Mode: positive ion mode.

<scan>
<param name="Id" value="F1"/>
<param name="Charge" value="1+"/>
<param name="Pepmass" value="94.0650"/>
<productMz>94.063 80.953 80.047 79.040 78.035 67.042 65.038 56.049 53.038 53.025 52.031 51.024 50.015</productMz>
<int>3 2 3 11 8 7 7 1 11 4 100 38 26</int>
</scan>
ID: The ion is C6H8N+. Possibly formed in the source. Estimated probability 1.00. Retention time: 19 s.
Peak formulas, by exact mass: 51.024 = C4H3+ loss of C2H5N; 53.038 = C4H5+ loss of C2H3N; 65.038 = C5H5+ loss of CH3N; 78.035 = C5H4N+ loss of CH4

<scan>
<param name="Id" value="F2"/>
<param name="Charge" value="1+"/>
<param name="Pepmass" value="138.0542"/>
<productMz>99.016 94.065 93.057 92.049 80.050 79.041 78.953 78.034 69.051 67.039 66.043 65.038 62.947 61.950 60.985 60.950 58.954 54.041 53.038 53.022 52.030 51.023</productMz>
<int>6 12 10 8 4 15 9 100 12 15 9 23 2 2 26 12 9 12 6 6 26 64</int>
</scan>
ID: The ion is C7H8NO2+. Estimated probability 1.00. Retention time: 19 s.
Peak formulas, by exact mass: 51.023 = C4H3+ loss of C3H5NO2; 53.038 = C4H5+ loss of C3H3NO2; 65.038 = C5H5+ loss of C2H3NO2; 78.034 = C5H4N+ loss of C2H4O2; 92.049 = C6H6N+ loss of CH2O2; 94.065 = C6H8N+ loss of CO2

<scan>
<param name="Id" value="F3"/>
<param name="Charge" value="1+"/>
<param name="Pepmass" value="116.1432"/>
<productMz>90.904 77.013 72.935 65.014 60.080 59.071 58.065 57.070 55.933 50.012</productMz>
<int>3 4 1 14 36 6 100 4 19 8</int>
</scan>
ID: The ion is C7H18N+. Estimated probability 1.00. Retention time: 20 s.
Peak formulas, by exact mass: 57.070 = C4H9+ loss of C3H9N; 58.065 = C3H8N+ loss of C4H10; 60.080 = C3H10N+ loss of C4H8
Possible structures for C7H18N [M]+ (probability): butyl(trimethyl)azanium, CCCC[N+](C)(C)C (46%); trimethyl(2-methylpropyl)azanium, CC(C)C[N+](C)(C)C (4%); none of these (50%)

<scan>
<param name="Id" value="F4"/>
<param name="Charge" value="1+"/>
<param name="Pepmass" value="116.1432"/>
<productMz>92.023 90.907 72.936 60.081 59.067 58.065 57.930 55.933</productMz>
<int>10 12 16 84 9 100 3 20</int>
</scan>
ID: The ion is C7H18N+. Estimated probability 1.00. Retention time: 21 s.
Peak formulas, by exact mass: 58.065 = C3H8N+ loss of C4H10; 60.081 = C3H10N+ loss of C4H8
Possible structures for C7H18N [M]+ (probability): butyl(trimethyl)azanium, CCCC[N+](C)(C)C (46%); trimethyl(2-methylpropyl)azanium, CC(C)C[N+](C)(C)C (4%); none of these (50%)

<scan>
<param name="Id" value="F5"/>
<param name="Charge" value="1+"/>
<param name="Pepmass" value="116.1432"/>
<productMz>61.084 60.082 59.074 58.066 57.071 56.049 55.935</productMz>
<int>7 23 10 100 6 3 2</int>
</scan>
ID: The ion is C7H18N+. Estimated probability 1.00. Retention time: 24 s.
Peak formulas, by exact mass: 57.071 = C4H9+ loss of C3H9N; 58.066 = C3H8N+ loss of C4H10; 60.082 = C3H10N+ loss of C4H8
Possible structures for C7H18N [M]+ (probability): butyl(trimethyl)azanium, CCCC[N+](C)(C)C (46%); trimethyl(2-methylpropyl)azanium, CC(C)C[N+](C)(C)C (4%); none of these (50%)

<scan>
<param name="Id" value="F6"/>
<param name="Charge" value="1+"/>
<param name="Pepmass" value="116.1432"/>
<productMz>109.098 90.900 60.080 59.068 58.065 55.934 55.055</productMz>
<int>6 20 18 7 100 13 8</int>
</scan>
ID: The ion is C7H18N+. Estimated probability 1.00. Retention time: 25 s.
Peak formulas, by exact mass: 55.055 = C4H7+ loss of C3H11N; 58.065 = C3H8N+ loss of C4H10; 60.080 = C3H10N+ loss of C4H8
Possible structures for C7H18N [M]+ (probability): butyl(trimethyl)azanium, CCCC[N+](C)(C)C (46%); trimethyl(2-methylpropyl)azanium, CC(C)C[N+](C)(C)C (4%); none of these (50%)

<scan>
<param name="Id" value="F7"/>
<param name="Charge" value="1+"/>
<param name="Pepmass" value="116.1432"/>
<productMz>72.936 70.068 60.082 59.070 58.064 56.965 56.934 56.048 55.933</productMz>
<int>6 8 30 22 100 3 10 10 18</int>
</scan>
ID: The ion is C7H18N+. Estimated probability 1.00. Retention time: 25 s.
Peak formulas, by exact mass: 58.064 = C3H8N+ loss of C4H10; 60.082 = C3H10N+ loss of C4H8
Possible structures for C7H18N [M]+ (probability): butyl(trimethyl)azanium, CCCC[N+](C)(C)C (46%); trimethyl(2-methylpropyl)azanium, CC(C)C[N+](C)(C)C (4%); none of these (50%)

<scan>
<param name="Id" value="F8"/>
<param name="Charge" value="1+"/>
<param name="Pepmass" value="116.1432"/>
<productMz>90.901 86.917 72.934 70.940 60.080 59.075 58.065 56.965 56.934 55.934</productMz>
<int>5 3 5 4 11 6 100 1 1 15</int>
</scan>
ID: The ion is C7H18N+. Estimated probability 1.00. Retention time: 26 s.
Peak formulas, by exact mass: 58.065 = C3H8N+ loss of C4H10; 60.080 = C3H10N+ loss of C4H8
Possible structures for C7H18N [M]+ (probability): butyl(trimethyl)azanium, CCCC[N+](C)(C)C (46%); trimethyl(2-methylpropyl)azanium, CC(C)C[N+](C)(C)C (4%); none of these (50%)

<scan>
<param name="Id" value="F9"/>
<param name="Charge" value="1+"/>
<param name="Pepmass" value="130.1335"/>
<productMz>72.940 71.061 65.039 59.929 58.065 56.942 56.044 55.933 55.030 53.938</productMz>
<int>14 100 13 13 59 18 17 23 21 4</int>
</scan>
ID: The ion is C6H16N3+. Estimated probability 1.00. Retention time: 27 s.
Peak formulas, by exact mass: 55.030 = C2H3N2+ loss of C4H13N; 58.065 = C3H8N+ loss of C3H8N2; 65.039 = C5H5+ loss of CH11N3; 71.061 = C3H7N2+ loss of C3H9N
Possible structures for C6H16N3 [M]+ (probability): (N,N-dimethylcarbamimidoyl)-trimethylazanium, CN(C)C(=N)[N+](C)(C)C (22%); (N,N'-dimethylcarbamimidoyl)-trimethylazanium, CN=C(NC)[N+](C)(C)C (7%); CN=C(N)C[N+](C)(C)C (in silico) (4%); none of these (67%)

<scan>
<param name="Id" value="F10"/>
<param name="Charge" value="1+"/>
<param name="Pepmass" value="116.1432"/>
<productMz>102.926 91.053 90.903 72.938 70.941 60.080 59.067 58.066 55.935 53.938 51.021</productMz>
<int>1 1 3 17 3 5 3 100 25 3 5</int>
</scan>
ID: The ion is C7H18N+. Estimated probability 1.00. Retention time: 27 s.
Peak formulas, by exact mass: 58.066 = C3H8N+ loss of C4H10; 60.080 = C3H10N+ loss of C4H8
Possible structures for C7H18N [M]+ (probability): butyl(trimethyl)azanium, CCCC[N+](C)(C)C (46%); trimethyl(2-methylpropyl)azanium, CC(C)C[N+](C)(C)C (4%); none of these (50%)

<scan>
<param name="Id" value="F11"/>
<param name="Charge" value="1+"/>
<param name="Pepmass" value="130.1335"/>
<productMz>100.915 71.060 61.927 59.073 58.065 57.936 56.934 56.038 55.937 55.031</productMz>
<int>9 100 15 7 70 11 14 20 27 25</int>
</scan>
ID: The ion is C6H16N3+. Likely class: Organonitrogen compounds. Estimated probability 1.00. Retention time: 28 s.
Peak formulas, by exact mass: 58.065 = C3H8N+ loss of C3H8N2; 71.060 = C3H7N2+ loss of C3H9N
Possible structures for C6H16N3 [M]+ (probability): (N,N-dimethylcarbamimidoyl)-trimethylazanium, CN(C)C(=N)[N+](C)(C)C (22%); (N,N'-dimethylcarbamimidoyl)-trimethylazanium, CN=C(NC)[N+](C)(C)C (7%); CN=C(N)C[N+](C)(C)C (in silico) (4%); none of these (67%)

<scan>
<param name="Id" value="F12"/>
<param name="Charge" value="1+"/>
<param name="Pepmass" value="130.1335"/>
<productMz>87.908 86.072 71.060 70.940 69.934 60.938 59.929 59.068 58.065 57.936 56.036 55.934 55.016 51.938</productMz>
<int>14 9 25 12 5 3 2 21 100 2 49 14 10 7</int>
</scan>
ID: Likely formula C6H15N3 ([M+H]+, ion C6H16N3+). Estimated probability 0.91. Retention time: 29 s.
Peak formulas, by exact mass: 58.065 = C3H8N+ loss of C3H8N2; 71.060 = C3H7N2+ loss of C3H9N; 86.072 = C3H8N3+ loss of C3H8
Possible structures for C6H15N3 [M+H]+ (probability): 1,4,7-Triazacyclononane, C1CNCCNCCN1 (36%); none of these (64%)

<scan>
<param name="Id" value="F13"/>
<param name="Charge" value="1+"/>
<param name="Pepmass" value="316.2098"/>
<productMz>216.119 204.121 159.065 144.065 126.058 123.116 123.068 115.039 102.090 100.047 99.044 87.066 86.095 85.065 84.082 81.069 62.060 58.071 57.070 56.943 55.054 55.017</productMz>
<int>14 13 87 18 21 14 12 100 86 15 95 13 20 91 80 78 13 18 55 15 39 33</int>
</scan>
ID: Likely formula C16H29NO5 ([M+H]+, ion C16H30NO5+). Estimated probability 0.97. Retention time: 48 s.
Peak formulas, by exact mass: 55.017 = C3H3O+; 55.054 = C4H7+; 57.070 = C4H9+; 62.060 = C2H8NO+; 81.069 = C6H9+; 84.082 = C5H10N+; 85.065 = C5H9O+; 86.095 = C5H12N+; 99.044 = C5H7O2+; 102.090 = C5H12NO+; 115.039 = C5H7O3+; 123.116 = C9H15+; 144.065 = C6H10NO3+; 159.065 = C7H11O4+; 204.121 = C9H18NO4+
Possible structures for C16H29NO5 [M+H]+ (probability): COC(=O)CCC(=O)OCCN1C(C)(C)CC(O)CC1(C)C (49%); C=C(CC(=O)OC)OOCCN1C(C)(C)CC(O)CC1(C)C (15%); COC(=O)CCC(=O)OCCN1C(C)(C)CCC(O)C1(C)C (6%); none of these (30%)

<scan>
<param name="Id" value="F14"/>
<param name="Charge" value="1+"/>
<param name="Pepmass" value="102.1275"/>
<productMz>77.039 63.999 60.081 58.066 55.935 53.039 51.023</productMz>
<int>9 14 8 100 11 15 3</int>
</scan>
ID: Likely formula C6H15N ([M+H]+, ion C6H16N+). Likely class: Organonitrogen compounds. Estimated probability 0.99. Retention time: 71 s.
Peak formulas, by exact mass: 58.066 = C3H8N+ loss of C3H8; 60.081 = C3H10N+ loss of C3H6
Possible structures for C6H15N [M+H]+ (probability): 1,3-Dimethylbutylamine, CC(C)CC(C)N (44%); Triethylamine, CCN(CC)CC (10%); 4-methylpentan-1-amine, CC(C)CCCN (7%); N,N-dimethylbutylamine, CCCCN(C)C (4%); none of these (35%)

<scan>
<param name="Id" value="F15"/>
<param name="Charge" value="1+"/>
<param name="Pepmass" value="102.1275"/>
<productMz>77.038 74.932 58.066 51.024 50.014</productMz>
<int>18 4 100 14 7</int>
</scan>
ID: Likely formula C6H15N ([M+H]+, ion C6H16N+). Estimated probability 0.92. Retention time: 76 s.
Peak formulas, by exact mass: 58.066 = C3H8N+ loss of C3H8
Possible structures (probability): Triethylamine, CCN(CC)CC as [M+H]+ (40%); trimethyl(propyl)azanium, CCC[N+](C)(C)C as [M]+ (22%); N,N-dimethylbutylamine, CCCCN(C)C as [M+H]+ (5%); diethyl(dimethyl)azanium, CC[N+](C)(C)CC as [M]+ (4%); none of these (29%)

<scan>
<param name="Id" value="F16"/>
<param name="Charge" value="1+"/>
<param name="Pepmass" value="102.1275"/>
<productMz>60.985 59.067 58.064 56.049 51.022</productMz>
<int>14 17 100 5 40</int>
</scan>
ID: Likely formula C6H15N ([M+H]+, ion C6H16N+). Estimated probability 0.95. Retention time: 98 s.
Peak formulas, by exact mass: 58.064 = C3H8N+ loss of C3H8
Possible structures for C6H15N [M+H]+ (probability): Triethylamine, CCN(CC)CC (30%); N,N-dimethylbutylamine, CCCCN(C)C (11%); 1,3-Dimethylbutylamine, CC(C)CC(C)N (9%); hexylamine, CCCCCCN (7%); none of these (43%)

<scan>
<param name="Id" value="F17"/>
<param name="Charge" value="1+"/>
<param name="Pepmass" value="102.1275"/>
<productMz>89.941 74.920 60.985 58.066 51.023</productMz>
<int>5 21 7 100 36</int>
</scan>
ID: Likely formula C6H15N ([M+H]+, ion C6H16N+). Estimated probability 0.95. Retention time: 103 s.
Peak formulas, by exact mass: 58.066 = C3H8N+ loss of C3H8
Possible structures for C6H15N [M+H]+ (probability): Triethylamine, CCN(CC)CC (37%); 1,3-Dimethylbutylamine, CC(C)CC(C)N (11%); Dipropylamine, CCCNCCC (10%); N,N-dimethylbutylamine, CCCCN(C)C (8%); none of these (34%)

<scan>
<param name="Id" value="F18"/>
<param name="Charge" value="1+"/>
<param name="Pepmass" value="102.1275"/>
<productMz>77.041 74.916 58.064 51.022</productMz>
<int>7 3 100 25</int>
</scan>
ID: Likely formula C6H15N ([M+H]+, ion C6H16N+). Estimated probability 0.95. Retention time: 104 s.
Peak formulas, by exact mass: 58.064 = C3H8N+ loss of C3H8
Possible structures for C6H15N [M+H]+ (probability): Triethylamine, CCN(CC)CC (37%); Dipropylamine, CCCNCCC (10%); 1,3-Dimethylbutylamine, CC(C)CC(C)N (8%); N,N-dimethylbutylamine, CCCCN(C)C (6%); none of these (39%)

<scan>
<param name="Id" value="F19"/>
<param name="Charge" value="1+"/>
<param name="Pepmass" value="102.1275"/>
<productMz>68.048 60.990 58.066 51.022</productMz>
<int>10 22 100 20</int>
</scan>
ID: Likely formula C6H15N ([M+H]+, ion C6H16N+). Estimated probability 0.96. Retention time: 105 s.
Peak formulas, by exact mass: 58.066 = C3H8N+ loss of C3H8
Possible structures for C6H15N [M+H]+ (probability): Triethylamine, CCN(CC)CC (37%); Dipropylamine, CCCNCCC (11%); 1,3-Dimethylbutylamine, CC(C)CC(C)N (10%); N,N-dimethylbutylamine, CCCCN(C)C (7%); none of these (35%)

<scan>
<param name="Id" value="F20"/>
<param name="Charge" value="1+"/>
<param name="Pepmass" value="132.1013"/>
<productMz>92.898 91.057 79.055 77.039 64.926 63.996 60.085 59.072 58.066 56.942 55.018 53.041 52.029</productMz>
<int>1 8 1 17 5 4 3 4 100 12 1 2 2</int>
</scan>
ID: The ion is C6H14NO2+. Likely class: Carboxylic acids and derivatives. Estimated probability 1.00. Retention time: 111 s.
Peak formulas, by exact mass: 58.066 = C3H8N+ loss of C3H6O2

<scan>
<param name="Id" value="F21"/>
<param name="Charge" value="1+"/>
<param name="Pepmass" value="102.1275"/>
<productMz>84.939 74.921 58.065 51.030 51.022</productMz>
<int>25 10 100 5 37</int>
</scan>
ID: Likely formula C6H15N ([M+H]+, ion C6H16N+). Likely class: Organonitrogen compounds. Estimated probability 0.95. Retention time: 122 s.
Peak formulas, by exact mass: 58.065 = C3H8N+ loss of C3H8
Possible structures for C6H15N [M+H]+ (probability): Triethylamine, CCN(CC)CC (37%); 1,3-Dimethylbutylamine, CC(C)CC(C)N (9%); N,N-dimethylbutylamine, CCCCN(C)C (9%); hexylamine, CCCCCCN (7%); none of these (38%)

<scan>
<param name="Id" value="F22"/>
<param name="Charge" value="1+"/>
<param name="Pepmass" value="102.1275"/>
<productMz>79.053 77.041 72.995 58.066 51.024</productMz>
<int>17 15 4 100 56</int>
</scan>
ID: Likely formula C6H15N ([M+H]+, ion C6H16N+). Likely class: Organonitrogen compounds. Estimated probability 0.98. Retention time: 125 s.
Peak formulas, by exact mass: 58.066 = C3H8N+ loss of C3H8
Possible structures for C6H15N [M+H]+ (probability): Triethylamine, CCN(CC)CC (36%); 1,3-Dimethylbutylamine, CC(C)CC(C)N (12%); Dipropylamine, CCCNCCC (10%); N,N-dimethylbutylamine, CCCCN(C)C (7%); none of these (35%)

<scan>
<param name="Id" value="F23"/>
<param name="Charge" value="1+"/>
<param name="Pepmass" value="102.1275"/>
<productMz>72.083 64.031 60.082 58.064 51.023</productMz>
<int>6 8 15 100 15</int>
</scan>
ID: Likely formula C6H15N ([M+H]+, ion C6H16N+). Estimated probability 0.98. Retention time: 125 s.
Peak formulas, by exact mass: 58.064 = C3H8N+ loss of C3H8; 60.082 = C3H10N+ loss of C3H6
Possible structures for C6H15N [M+H]+ (probability): Triethylamine, CCN(CC)CC (34%); 1,3-Dimethylbutylamine, CC(C)CC(C)N (10%); N,N-dimethylbutylamine, CCCCN(C)C (6%); Dipropylamine, CCCNCCC (5%); hexylamine, CCCCCCN (5%); none of these (40%)

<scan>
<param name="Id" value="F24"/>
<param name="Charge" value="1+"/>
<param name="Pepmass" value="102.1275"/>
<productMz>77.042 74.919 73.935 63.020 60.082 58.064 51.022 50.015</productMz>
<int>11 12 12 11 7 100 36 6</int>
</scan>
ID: Likely formula C6H15N ([M+H]+, ion C6H16N+). Estimated probability 0.90. Retention time: 130 s.
Peak formulas, by exact mass: 58.064 = C3H8N+ loss of C3H8; 60.082 = C3H10N+ loss of C3H6
Possible structures (probability): Triethylamine, CCN(CC)CC as [M+H]+ (40%); trimethyl(propyl)azanium, CCC[N+](C)(C)C as [M]+ (22%); N,N-dimethylbutylamine, CCCCN(C)C as [M+H]+ (5%); diethyl(dimethyl)azanium, CC[N+](C)(C)CC as [M]+ (4%); none of these (29%)

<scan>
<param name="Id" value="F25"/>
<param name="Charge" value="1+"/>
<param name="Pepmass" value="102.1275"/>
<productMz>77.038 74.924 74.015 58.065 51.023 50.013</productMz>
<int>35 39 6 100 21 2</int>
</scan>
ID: Likely formula C6H15N ([M+H]+, ion C6H16N+). Estimated probability 0.91. Retention time: 131 s.
Peak formulas, by exact mass: 58.065 = C3H8N+ loss of C3H8
Possible structures (probability): Triethylamine, CCN(CC)CC as [M+H]+ (40%); trimethyl(propyl)azanium, CCC[N+](C)(C)C as [M]+ (22%); N,N-dimethylbutylamine, CCCCN(C)C as [M+H]+ (5%); diethyl(dimethyl)azanium, CC[N+](C)(C)CC as [M]+ (4%); none of these (29%)

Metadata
Source given for the study: Marine sponges, algae and tunicates
Study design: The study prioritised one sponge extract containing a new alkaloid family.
Extract: n-BuOH partition of EtOH extract
Method: UPLC-QTOF MS/MS, Agilent 6545
Material: marine sponge n-BuOH extract
Data set: Marine Specimens Lab
Accession: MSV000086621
